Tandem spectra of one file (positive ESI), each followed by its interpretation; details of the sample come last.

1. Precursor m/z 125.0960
55.0182	116 <C3H3O+ (loss of C5H10)>;
55.0546	800 <C4H7+ (loss of C4H6O)>;
55.9347	23;
57.0339	23;
67.0543	151 <C5H7+ (loss of C3H6O)>;
69.0336	54 <C4H5O+ (loss of C4H8)>;
69.0700	190 <C5H9+ (loss of C3H4O)>;
79.0542	216 <C6H7+ (loss of C2H6O)>;
81.0699	372 <C6H9+ (loss of C2H4O)>;
83.0491	84 <C5H7O+ (loss of C3H6)>;
83.0855	94 <C6H11+ (loss of C2H2O)>;
84.0444	35;
84.9601	25;
91.0544	21;
97.0285	47;
97.0649	30;
97.0760	31;
97.1011	365 <C7H13+ (loss of CO)>;
102.0220	121;
107.0855	209 <C8H11+ (loss of H2O)>;
120.0322	63;
125.0961	1000 <C8H13O+ (precursor)>
Annotation: The ion is C8H13O+. Possibly formed in the source. (p = 1.00). Retention time: 11.1 min.

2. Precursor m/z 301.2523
67.9134	52;
81.0700	80 <C6H9+>;
97.0649	125 <C6H9O+>;
109.1011	100 <C8H13+>;
121.1008	109 <C9H13+>;
123.1165	97 <C9H15+>;
133.1012	88 <C10H13+>;
135.1169	133 <C10H15+>;
145.1015	75 <C11H13+>;
147.1166	93 <C11H15+>;
149.1321	67 <C11H17+>;
159.1167	122 <C12H15+>;
161.1326	99 <C12H17+>;
163.1479	80 <C12H19+>;
173.1330	110 <C13H17+>;
175.1485	90 <C13H19+>;
187.1479	110 <C14H19+>;
201.1635	133 <C15H21+>;
213.1621	82;
283.1678	68;
283.2417	1000 <C21H31+ (loss of H2O)>;
301.2524	878 <C21H33O+ (precursor)>
Annotation: The ion is C21H33O+. Class: Steroids and steroid derivatives. (p = 0.99). Retention time: 11.2 min.
Chance of each structure: 7% CC12CCC3C(CCC4CC5(CC5)CCC43C)C1CCC2=O as [M+H]+; 6% CC1CC2=CCC3C4CCC(=O)C4(C)CCC3C2(C)CC1C as [M+H]+; 6% CC=C1CCC2(C)C(CCC3C4CCC(=O)C4(C)CCC32)C1 as [M+H]+ (in silico); 6% 3alpha-hydroxy-5alpha-pregnan-20-one, CC(=O)C1CCC2C3CCC4CC(O)CCC4(C)C3CCC12C as [M+H-H2O]+; 5% CCC1CCCC2(C)C1=CCC1C3CCC(=O)C3(C)CCC12 as [M+H]+; 70% not listed

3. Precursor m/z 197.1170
71.0119	32;
93.0700	55 <C7H9+>;
107.0852	92 <C8H11+ (loss of C3H6O3)>;
113.8971	38;
133.1012	142 <C10H13+ (loss of CH2O2 + H2O)>;
135.1169	310 <C10H15+ (loss of CH2O3)>;
137.0956	43 <C9H13O+ (loss of C2H4O2)>;
151.1120	74 <C10H15O+ (loss of CH2O2)>;
161.0960	139 <C11H13O+ (loss of 2 H2O)>;
179.1067	716 <C11H15O2+ (loss of H2O)>;
185.9871	42;
197.1167	1000 <C11H17O3+ (precursor)>
Annotation: [M+H]+, C11H16O3, CC1(C)CC(O)CC2(C)OC(=O)C=C12, Loliolide [level 2] A positional isomer or stereoisomer could give the same spectrum. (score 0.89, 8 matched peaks). Retention time: 11.2 min.

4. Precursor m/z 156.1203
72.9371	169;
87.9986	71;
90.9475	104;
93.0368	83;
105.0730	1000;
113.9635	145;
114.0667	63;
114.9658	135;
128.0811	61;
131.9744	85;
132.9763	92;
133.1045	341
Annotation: Unassigned. Retention time: 11.3 min.

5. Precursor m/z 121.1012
53.0389	26;
55.0546	82 <C4H7+ (loss of C5H6)>;
65.0387	29;
67.0543	212 <C5H7+ (loss of C4H6)>;
79.0542	626 <C6H7+ (loss of C3H6)>;
91.0542	81 <C7H7+ (loss of C2H6)>;
93.0699	840 <C7H9+ (loss of C2H4)>;
95.0491	29;
103.0544	20;
105.0698	49 <C8H9+ (loss of CH4)>;
121.1011	1000 <C9H13+ (precursor)>
Annotation: The ion is C9H13+. (p = 1.00). Retention time: 11.3 min.

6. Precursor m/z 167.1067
67.0544	104 <C5H7+>;
79.0543	194 <C6H7+ (loss of C4H8O2)>;
81.0336	64 <C5H5O+ (loss of C5H10O)>;
81.0699	69 <C6H9+ (loss of C4H6O2)>;
83.0492	73 <C5H7O+ (loss of C5H8O)>;
84.9597	391;
93.0698	262 <C7H9+ (loss of C3H6O2)>;
95.0856	62 <C7H11+ (loss of C3H4O2)>;
102.9703	110;
105.0701	36;
107.0491	87 <C7H7O+ (loss of C3H8O)>;
107.0856	577 <C8H11+ (loss of C2H4O2)>;
119.0857	46 <C9H11+ (loss of CH4O2)>;
120.9808	58;
121.0648	39;
121.1011	1000 <C9H13+ (loss of CH2O2)>;
123.0802	195 <C8H11O+ (loss of C2H4O)>;
131.0855	161 <C10H11+ (loss of 2 H2O)>;
139.1116	86 <C9H15O+ (loss of CO)>;
149.0235	40;
149.0962	410 <C10H13O+ (loss of H2O)>;
167.1065	528 <C10H15O2+ (precursor)>
Annotation: The ion is C10H15O2+. (p = 1.00). Retention time: 11.4 min.

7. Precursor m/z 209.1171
67.0543	45 <C5H7+>;
81.0333	95 <C5H5O+>;
81.0698	154 <C6H9+>;
83.0854	105 <C6H11+>;
95.0487	61 <C6H7O+>;
99.0444	37 <C5H7O2+>;
107.0494	58 <C7H7O+>;
109.0648	290 <C7H9O+>;
117.9597	33;
121.1011	55 <C9H13+ (loss of C3H4O3)>;
127.0390	139 <C6H7O3+ (loss of C6H10)>;
131.0855	64 <C10H11+ (loss of C2H6O3)>;
135.1166	34 <C10H15+ (loss of C2H2O3)>;
145.1007	120 <C11H13+ (loss of CH2O2 + H2O)>;
149.0959	282 <C10H13O+ (loss of C2H4O2)>;
163.1117	166 <C11H15O+ (loss of CH2O2)>;
163.9784	34;
167.1066	40 <C10H15O2+ (loss of C2H2O)>;
173.0966	56 <C12H13O+ (loss of 2 H2O)>;
191.1072	181 <C12H15O2+ (loss of H2O)>;
192.0188	33;
209.1167	1000 <C12H17O3+ (precursor)>
Annotation: The ion is C12H17O3+. (p = 1.00). Retention time: 11.4 min.

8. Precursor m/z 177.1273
57.0702	48 <C4H9+>;
59.0495	39 <C3H7O+>;
85.0649	47 <C5H9O+ (loss of C7H8)>;
93.0698	54 <C7H9+ (loss of C5H8O)>;
107.0494	26 <C7H7O+ (loss of C5H10)>;
117.0693	28 <C9H9+ (loss of C3H8O)>;
119.0857	40 <C9H11+ (loss of C3H6O)>;
121.1010	42 <C9H13+ (loss of C3H4O)>;
131.0856	65 <C10H11+ (loss of C2H6O)>;
133.1015	74 <C10H13+ (loss of C2H4O)>;
135.1168	55 <C10H15+ (loss of C2H2O)>;
149.0963	100 <C10H13O+ (loss of C2H4)>;
159.0804	35;
162.1037	176 <C11H14O+•>;
167.1713	26;
177.1274	1000 <C12H17O+ (precursor)>
Annotation: The ion is C12H17O+. (p = 1.00). Retention time: 11.5 min.

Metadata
Sample origin: Homo sapiens
Preparation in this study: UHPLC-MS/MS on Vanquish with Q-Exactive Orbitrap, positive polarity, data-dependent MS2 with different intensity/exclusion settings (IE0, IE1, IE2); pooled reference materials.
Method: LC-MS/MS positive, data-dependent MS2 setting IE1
Material: cord serum
Dataset: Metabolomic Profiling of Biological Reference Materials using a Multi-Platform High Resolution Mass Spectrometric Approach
Tags: Metabolomics, Biofluid
